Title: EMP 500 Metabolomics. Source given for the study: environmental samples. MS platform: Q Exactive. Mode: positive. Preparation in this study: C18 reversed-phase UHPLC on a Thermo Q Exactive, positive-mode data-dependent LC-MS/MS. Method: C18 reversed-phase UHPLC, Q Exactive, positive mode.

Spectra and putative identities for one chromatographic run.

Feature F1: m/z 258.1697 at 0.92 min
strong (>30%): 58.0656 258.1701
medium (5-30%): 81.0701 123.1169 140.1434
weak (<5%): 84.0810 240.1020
Likely formula C13H23NO4 ([M+H]+, ion C13H24NO4+).
Chance of each structure for C13H23NO4 [M+H]+: 39% 4-oxo-4-(2,2,6,6-tetramethylpiperidin-4-yl)oxybutanoic acid, CC1(C)CC(OC(=O)CCC(=O)O)CC(C)(C)N1; 7% COC(=O)CC(=O)OC1CC(C)(C)NC(C)(C)C1; 54% something else
Peak formulas, by exact mass: 58.0656 C3H8N+; 81.0701 C6H9+ (loss of C7H15NO4); 84.0810 C5H10N+ (loss of C8H14O4); 123.1169 C9H15+ (loss of C4H9NO4); 140.1434 C9H18N+ (loss of C4H6O4); 258.1701 C13H24NO4+ precursor

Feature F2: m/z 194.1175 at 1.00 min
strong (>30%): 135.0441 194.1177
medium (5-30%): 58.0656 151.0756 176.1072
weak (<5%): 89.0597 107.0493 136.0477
Likely formula C11H16NO2 ([M]+, ion C11H16NO2+).
Chance of each structure for C11H16NO2 [M]+: 57% (4-carboxyphenyl)methyl-trimethylazanium, C[N+](C)(C)Cc1ccc(C(=O)O)cc1; 6% (3-carboxyphenyl)methyl-trimethylazanium, C[N+](C)(C)Cc1cccc(C(=O)O)c1; 37% something else
Peak formulas, by exact mass: 58.0656 C3H8N+ (loss of C8H8O2); 107.0493 C7H7O+ (loss of C4H9NO); 135.0441 C8H7O2+ (loss of C3H9N); 151.0756 C9H11O2+ (loss of C2H5N); 176.1072 C11H14NO+ (loss of H2O); 194.1177 C11H16NO2+ precursor

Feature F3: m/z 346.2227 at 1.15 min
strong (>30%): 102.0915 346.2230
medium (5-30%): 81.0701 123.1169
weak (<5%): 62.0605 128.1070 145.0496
Likely formula C17H31NO6 ([M+H]+, ion C17H32NO6+).
Chance of each structure for C17H31NO6 [M+H]+: 16% CC1(C)CC(OC(=O)CCC(=O)OCCO)CC(C)(C)N1CCO (in silico); 5% CC1(C)CC(OCCOC(=O)CCC(=O)O)CC(C)(C)N1CCO (in silico); 79% something else
Peak formulas, by exact mass: 62.0605 C2H8NO+; 81.0701 C6H9+; 102.0915 C5H12NO+; 123.1169 C9H15+; 346.2230 C17H32NO6+ precursor

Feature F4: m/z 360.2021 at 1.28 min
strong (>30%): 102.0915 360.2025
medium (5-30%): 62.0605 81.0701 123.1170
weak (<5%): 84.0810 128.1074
Likely formula C17H29NO7 ([M+H]+, ion C17H30NO7+).
Chance of each structure for C17H29NO7 [M+H]+: 13% CC1(C)CC(OC(=O)CC(CC(=O)O)C(=O)O)CC(C)(C)N1CCO (in silico); 87% something else
Peak formulas, by exact mass: 62.0605 C2H8NO+; 81.0701 C6H9+; 102.0915 C5H12NO+; 123.1170 C9H15+; 360.2025 C17H30NO7+ precursor

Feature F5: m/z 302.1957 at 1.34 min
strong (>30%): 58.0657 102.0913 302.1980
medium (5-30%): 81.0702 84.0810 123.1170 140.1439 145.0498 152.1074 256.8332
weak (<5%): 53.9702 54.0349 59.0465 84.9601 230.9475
Likely formula C15H27NO5 ([M+H]+, ion C15H28NO5+). Likely class: Fatty Acyls.
Chance of each structure for C15H27NO5 [M+H]+: 45% CC1(C)CC(OC(=O)CCC(=O)OCCO)CC(C)(C)N1; 3% CC1(C)CC(OCCOC(=O)CCC(=O)O)CC(C)(C)N1 (in silico); 52% something else
Peak formulas, by exact mass: 58.0657 C3H8N+; 81.0702 C6H9+; 84.0810 C5H10N+; 102.0913 C5H12NO+; 123.1170 C9H15+ (loss of C6H13NO5); 140.1439 C9H18N+ (loss of C6H10O5); 145.0498 C6H9O4+ (loss of C9H19NO); 152.1074 C9H14NO+ (loss of C6H14O4); 302.1980 C15H28NO5+ precursor

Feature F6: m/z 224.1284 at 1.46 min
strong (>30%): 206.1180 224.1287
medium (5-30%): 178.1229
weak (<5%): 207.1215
Composition C12H18NO3+; not identified further.
Peak formulas, by exact mass: 178.1229 C11H16NO+ (loss of CH2O2); 206.1180 C12H16NO2+ (loss of H2O); 224.1287 C12H18NO3+ precursor

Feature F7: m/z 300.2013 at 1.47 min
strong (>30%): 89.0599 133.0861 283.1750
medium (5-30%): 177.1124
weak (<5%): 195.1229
Best structure, with high confidence: Hexaethylene glycol, OCCOCCOCCOCCOCCOCCO (C12H26O7, [M+NH4]+).
Chance of each structure for C12H26O7 [M+NH4]+: 95% Hexaethylene glycol, OCCOCCOCCOCCOCCOCCO; 5% something else
Peak formulas, by exact mass: 89.0599 C4H9O2+ from *CCOCCO; 133.0861 C6H13O3+ from *CCOCCOCCO; 283.1750 C12H27O7+ (loss of NH3)

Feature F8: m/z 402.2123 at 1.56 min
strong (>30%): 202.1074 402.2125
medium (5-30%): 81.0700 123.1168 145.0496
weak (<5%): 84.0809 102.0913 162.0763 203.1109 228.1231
Likely formula C19H31NO8 ([M+H]+, ion C19H32NO8+).
Chance of each structure for C19H31NO8 [M+H]+: 22% CC1(C)CC(OC(=O)CCC(=O)O)CC(C)(C)N1CCOC(=O)CCC(=O)O (in silico); 78% something else
Peak formulas, by exact mass: 81.0700 C6H9+; 84.0809 C5H10N+; 123.1168 C9H15+; 145.0496 C6H9O4+; 162.0763 C6H12NO4+; 202.1074 C9H16NO4+; 228.1231 C11H18NO4+ (loss of C8H14O4); 402.2125 C19H32NO8+ precursor

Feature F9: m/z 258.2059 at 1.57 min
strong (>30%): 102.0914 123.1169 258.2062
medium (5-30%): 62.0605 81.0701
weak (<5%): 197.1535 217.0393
Likely formula C14H27NO3 ([M+H]+, ion C14H28NO3+).
Chance of each structure for C14H27NO3 [M+H]+: 6% CCC(=O)OC1CC(C)(C)N(CCO)C(C)(C)C1 (in silico); 6% CCOC(=O)C1CC(C)(C)N(CCO)C(C)(C)C1; 88% something else
Peak formulas, by exact mass: 62.0605 C2H8NO+ (loss of C12H20O2); 81.0701 C6H9+ (loss of C8H19NO3); 102.0914 C5H12NO+ (loss of C9H16O2); 123.1169 C9H15+ (loss of C5H13NO3); 258.2062 C14H28NO3+ precursor

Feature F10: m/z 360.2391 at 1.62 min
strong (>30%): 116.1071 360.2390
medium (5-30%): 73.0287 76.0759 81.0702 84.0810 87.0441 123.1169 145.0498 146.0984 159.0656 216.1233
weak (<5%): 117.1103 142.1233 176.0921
Likely formula C18H33NO6 ([M+H]+, ion C18H34NO6+).
Peak formulas, by exact mass: 73.0287 C3H5O2+; 76.0759 C3H10NO+; 81.0702 C6H9+; 84.0810 C5H10N+; 87.0441 C4H7O2+; 116.1071 C6H14NO+; 123.1169 C9H15+; 145.0498 C6H9O4+; 159.0656 C7H11O4+; 216.1233 C10H18NO4+ (loss of C8H16O2); 360.2390 C18H34NO6+ precursor

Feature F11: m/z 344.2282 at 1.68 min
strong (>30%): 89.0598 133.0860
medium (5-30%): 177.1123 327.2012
Best structure, with high confidence: heptaethylene glycol, OCCOCCOCCOCCOCCOCCOCCO (C14H30O8, [M+NH4]+).
Chance of each structure for C14H30O8 [M+NH4]+: 96% heptaethylene glycol, OCCOCCOCCOCCOCCOCCOCCO; 4% something else
Peak formulas, by exact mass: 89.0598 C4H9O2+ from *CCOCCO; 133.0860 C6H13O3+ from *CCOCCOCCO; 177.1123 C8H17O4+ from *CCOCCOCCOCCO; 327.2012 C14H31O8+ (loss of NH3)

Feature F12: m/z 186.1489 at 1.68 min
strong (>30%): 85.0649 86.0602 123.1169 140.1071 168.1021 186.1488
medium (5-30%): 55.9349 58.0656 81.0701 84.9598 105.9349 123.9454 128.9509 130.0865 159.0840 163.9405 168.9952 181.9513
Composition C10H20NO2+; not identified further.
Peak formulas, by exact mass: 58.0656 C3H8N+ (loss of C7H12O2); 81.0701 C6H9+ (loss of C4H11NO2); 85.0649 C5H9O+ (loss of C5H11NO); 86.0602 C4H8NO+ (loss of C6H12O); 123.1169 C9H15+ (loss of CH5NO2); 130.0865 C6H12NO2+ (loss of C4H8); 140.1071 C8H14NO+ (loss of C2H6O); 186.1488 C10H20NO2+ precursor

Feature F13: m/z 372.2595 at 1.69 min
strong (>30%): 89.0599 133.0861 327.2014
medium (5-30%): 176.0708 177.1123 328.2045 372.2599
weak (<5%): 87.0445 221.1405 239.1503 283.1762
Likely formula C16H34O8 ([M+NH4]+, ion C16H38NO8+).
Chance of each structure for C16H34O8 [M+NH4]+: 20% CCOCCOCCOCCOCCOCCOCCOCCO; 80% something else
Peak formulas, by exact mass: 89.0599 C4H9O2+; 133.0861 C6H13O3+; 177.1123 C8H17O4+ (loss of C8H21NO4); 239.1503 C10H23O6+ (loss of C6H15NO2); 327.2014 C14H31O8+ (loss of C2H7N); 372.2599 C16H38NO8+ precursor

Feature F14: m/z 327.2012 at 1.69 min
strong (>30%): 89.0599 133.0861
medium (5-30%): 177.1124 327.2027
Composition C14H31O8+; not identified further. Co-elutes with F11, which gives this ion as a fragment: possibly formed in the source.
Peak formulas, by exact mass: 89.0599 C4H9O2+; 133.0861 C6H13O3+ (loss of C8H18O5); 177.1124 C8H17O4+ (loss of C6H14O4); 327.2027 C14H31O8+ precursor

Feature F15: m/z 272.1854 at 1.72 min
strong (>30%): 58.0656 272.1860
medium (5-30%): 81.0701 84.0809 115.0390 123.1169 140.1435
Likely formula C14H25NO4 ([M+H]+, ion C14H26NO4+). Likely class: Fatty Acyls.
Chance of each structure for C14H25NO4 [M+H]+: 25% COC(=O)CCC(=O)OC1CC(C)(C)NC(C)(C)C1; 23% CC1(C)CC(OC(=O)CCCC(=O)O)CC(C)(C)N1; 4% CC(CC(=O)OC1CC(C)(C)NC(C)(C)C1)C(=O)O; 48% something else
Peak formulas, by exact mass: 58.0656 C3H8N+; 81.0701 C6H9+ (loss of C8H17NO4); 84.0809 C5H10N+ (loss of C9H16O4); 115.0390 C5H7O3+ (loss of C9H19NO); 123.1169 C9H15+ (loss of C5H11NO4); 140.1435 C9H18N+ (loss of C5H8O4); 272.1860 C14H26NO4+ precursor

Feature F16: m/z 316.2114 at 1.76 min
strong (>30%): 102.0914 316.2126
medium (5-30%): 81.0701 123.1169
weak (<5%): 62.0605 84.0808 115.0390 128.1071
Likely formula C16H29NO5 ([M+H]+, ion C16H30NO5+).
Chance of each structure for C16H29NO5 [M+H]+: 11% COC(=O)CCC(=O)OCCN1C(C)(C)CC(O)CC1(C)C; 3% CC1(C)CC(OC(=O)CCCC(=O)O)CC(C)(C)N1CCO (in silico); 3% COC(=O)CCC(=O)OC1CC(C)(C)N(CCO)C(C)(C)C1 (in silico); 83% something else
Peak formulas, by exact mass: 62.0605 C2H8NO+; 81.0701 C6H9+; 102.0914 C5H12NO+; 115.0390 C5H7O3+; 123.1169 C9H15+ (loss of C7H15NO5); 316.2126 C16H30NO5+ precursor

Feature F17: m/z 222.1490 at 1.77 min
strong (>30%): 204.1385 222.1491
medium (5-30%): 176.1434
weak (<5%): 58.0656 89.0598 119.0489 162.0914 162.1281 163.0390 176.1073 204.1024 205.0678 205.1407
Composition C13H20NO2+; not identified further.
Peak formulas, by exact mass: 58.0656 C3H8N+ (loss of C10H12O2); 119.0489 C8H7O+ (loss of C5H13NO); 162.0914 C10H12NO+ (loss of C3H8O); 162.1281 C11H16N+ (loss of C2H4O2); 176.1073 C11H14NO+ (loss of C2H6O); 176.1434 C12H18N+ (loss of CH2O2); 204.1385 C13H18NO+ (loss of H2O); 222.1491 C13H20NO2+ precursor

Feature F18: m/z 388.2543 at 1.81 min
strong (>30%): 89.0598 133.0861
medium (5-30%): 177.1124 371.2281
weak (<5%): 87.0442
Best structure, with high confidence: Octaethylene glycol, OCCOCCOCCOCCOCCOCCOCCOCCO (C16H34O9, [M+NH4]+).
Chance of each structure for C16H34O9 [M+NH4]+: 91% Octaethylene glycol, OCCOCCOCCOCCOCCOCCOCCOCCO; 9% something else
Peak formulas, by exact mass: 89.0598 C4H9O2+ from *CCOCCO; 133.0861 C6H13O3+ from *CCOCCOCCO; 177.1124 C8H17O4+ from *CCOCCOCCOCCO; 371.2281 C16H35O9+ (loss of NH3)

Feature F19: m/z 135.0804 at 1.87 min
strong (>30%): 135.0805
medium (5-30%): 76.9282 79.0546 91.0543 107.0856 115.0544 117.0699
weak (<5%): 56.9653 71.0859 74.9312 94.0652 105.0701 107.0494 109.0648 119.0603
Composition C9H11O+; not identified further.
Chance of each structure for C9H10O [M+H]+: 13% Cinnamic alcohol, OCC=Cc1ccccc1; 87% something else
Peak formulas, by exact mass: 79.0546 C6H7+ (loss of C3H4O); 91.0543 C7H7+ (loss of C2H4O); 105.0701 C8H9+ (loss of CH2O); 107.0494 C7H7O+ (loss of C2H4); 107.0856 C8H11+ (loss of CO); 109.0648 C7H9O+ (loss of C2H2); 117.0699 C9H9+ (loss of H2O); 135.0805 C9H11O+ precursor

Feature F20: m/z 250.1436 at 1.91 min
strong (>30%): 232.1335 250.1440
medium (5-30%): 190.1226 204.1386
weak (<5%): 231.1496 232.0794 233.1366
Composition C14H20NO3+; not identified further.
Peak formulas, by exact mass: 190.1226 C12H16NO+ (loss of C2H4O2); 204.1386 C13H18NO+ (loss of CH2O2); 232.1335 C14H18NO2+ (loss of H2O); 250.1440 C14H20NO3+ precursor

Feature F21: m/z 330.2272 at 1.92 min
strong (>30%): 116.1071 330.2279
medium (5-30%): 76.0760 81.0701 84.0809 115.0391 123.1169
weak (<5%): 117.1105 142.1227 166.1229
Likely formula C17H31NO5 ([M+H]+, ion C17H32NO5+).
Chance of each structure for C17H31NO5 [M+H]+: 9% COCCN1C(C)(C)CC(OC(=O)CCCC(=O)O)CC1(C)C (in silico); 6% COCCN1C(C)(C)CC(OC(=O)CCC(=O)OC)CC1(C)C (in silico); 85% something else
Peak formulas, by exact mass: 76.0760 C3H10NO+; 81.0701 C6H9+; 84.0809 C5H10N+; 115.0391 C5H7O3+; 116.1071 C6H14NO+; 123.1169 C9H15+; 330.2279 C17H32NO5+ precursor

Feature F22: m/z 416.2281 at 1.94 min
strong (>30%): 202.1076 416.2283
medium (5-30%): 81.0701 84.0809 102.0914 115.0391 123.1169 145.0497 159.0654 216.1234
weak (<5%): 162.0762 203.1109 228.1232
Likely formula C20H33NO8 ([M+H]+, ion C20H34NO8+).
Peak formulas, by exact mass: 81.0701 C6H9+; 84.0809 C5H10N+; 102.0914 C5H12NO+; 115.0391 C5H7O3+; 123.1169 C9H15+; 145.0497 C6H9O4+; 159.0654 C7H11O4+; 162.0762 C6H12NO4+; 202.1076 C9H16NO4+; 216.1234 C10H18NO4+; 416.2283 C20H34NO8+ precursor

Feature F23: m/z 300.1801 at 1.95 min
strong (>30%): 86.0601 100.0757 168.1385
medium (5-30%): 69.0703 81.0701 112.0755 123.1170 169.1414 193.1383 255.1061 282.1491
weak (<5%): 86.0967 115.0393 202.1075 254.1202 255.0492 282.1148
Composition C15H26NO5+; not identified further.
Peak formulas, by exact mass: 69.0703 C5H9+; 81.0701 C6H9+; 86.0601 C4H8NO+; 100.0757 C5H10NO+; 112.0755 C6H10NO+ (loss of C9H16O4); 123.1170 C9H15+ (loss of C6H11NO5); 168.1385 C10H18NO+ (loss of C5H8O4); 202.1075 C9H16NO4+ (loss of C6H10O)

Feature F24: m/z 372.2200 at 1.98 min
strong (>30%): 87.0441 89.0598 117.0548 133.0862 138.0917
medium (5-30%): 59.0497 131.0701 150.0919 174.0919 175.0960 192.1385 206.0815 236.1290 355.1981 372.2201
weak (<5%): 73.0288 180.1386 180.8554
Composition C15H34NO9+; not identified further.
Peak formulas, by exact mass: 59.0497 C3H7O+; 87.0441 C4H7O2+; 89.0598 C4H9O2+; 117.0548 C5H9O3+; 131.0701 C6H11O3+; 133.0862 C6H13O3+; 150.0919 C9H12NO+; 174.0919 C11H12NO+ (loss of C4H22O8); 175.0960 C8H15O4+ (loss of C7H19NO5); 180.1386 C11H18NO+ (loss of C4H16O8); 192.1385 C12H18NO+ (loss of C3H16O8); 355.1981 C15H31O9+ (loss of NH3); 372.2201 C15H34NO9+ precursor

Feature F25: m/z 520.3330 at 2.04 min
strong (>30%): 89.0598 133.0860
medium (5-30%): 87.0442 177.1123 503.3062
Putatively undecaethylene glycol (C22H46O12, [M+NH4]+): OCCOCCOCCOCCOCCOCCOCCOCCOCCOCCOCCO.
Peak formulas, by exact mass: 87.0442 C4H7O2+; 89.0598 C4H9O2+ from *CCOCCO; 133.0860 C6H13O3+ from *CCOCCOCCO; 177.1123 C8H17O4+ from *CCOCCOCCOCCO; 503.3062 C22H47O12+ (loss of NH3)

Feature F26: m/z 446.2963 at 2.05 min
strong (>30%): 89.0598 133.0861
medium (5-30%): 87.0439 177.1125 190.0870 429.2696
Likely formula C19H40O10 ([M+NH4]+, ion C19H44NO10+).
Chance of each structure for C19H40O10 [M+NH4]+: 27% CC(O)COCCOCCOCCOCCOCCOCCOCCOCCO; 9% CC(CO)OCCOCCOCCOCCOCCOCCOCCOCCO (in silico); 7% nonaethylene glycol monomethyl ether, COCCOCCOCCOCCOCCOCCOCCOCCOCCO; 4% OCCCOCCOCCOCCOCCOCCOCCOCCOCCO (in silico); 53% something else
Peak formulas, by exact mass: 87.0439 C4H7O2+; 89.0598 C4H9O2+; 133.0861 C6H13O3+; 177.1125 C8H17O4+; 190.0870 C11H12NO2+; 429.2696 C19H41O10+ (loss of NH3)

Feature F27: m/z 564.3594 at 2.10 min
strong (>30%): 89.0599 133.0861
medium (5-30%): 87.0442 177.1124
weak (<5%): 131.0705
Putatively dodecaethylene glycol (C24H50O13, [M+NH4]+): OCCOCCOCCOCCOCCOCCOCCOCCOCCOCCOCCOCCO.
Peak formulas, by exact mass: 87.0442 C4H7O2+; 89.0599 C4H9O2+ from *CCOCCO; 131.0705 C6H11O3+; 133.0861 C6H13O3+ from *CCOCCOCCO; 177.1124 C8H17O4+ from *CCOCCOCCOCCO

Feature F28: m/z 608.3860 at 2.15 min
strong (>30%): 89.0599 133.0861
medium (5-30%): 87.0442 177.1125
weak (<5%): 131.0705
Tentative: HO-PEG13-OH (C26H54O14, [M+NH4]+), OCCOCCOCCOCCOCCOCCOCCOCCOCCOCCOCCOCCOCCO, or a close isomer.
Peak formulas, by exact mass: 87.0442 C4H7O2+; 89.0599 C4H9O2+; 133.0861 C6H13O3+; 177.1125 C8H17O4+

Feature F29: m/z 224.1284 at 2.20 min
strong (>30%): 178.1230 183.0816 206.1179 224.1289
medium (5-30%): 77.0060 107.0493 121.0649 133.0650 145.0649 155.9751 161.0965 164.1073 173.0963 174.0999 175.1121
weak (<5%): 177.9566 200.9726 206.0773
Composition C12H18NO3+; not identified further.
Peak formulas, by exact mass: 107.0493 C7H7O+ (loss of C5H11NO2); 121.0649 C8H9O+ (loss of C4H9NO2); 133.0650 C9H9O+ (loss of C3H9NO2); 145.0649 C10H9O+ (loss of C2H9NO2); 161.0965 C11H13O+ (loss of CH5NO2); 164.1073 C10H14NO+ (loss of C2H4O2); 178.1230 C11H16NO+ (loss of CH2O2); 206.1179 C12H16NO2+ (loss of H2O); 224.1289 C12H18NO3+ precursor
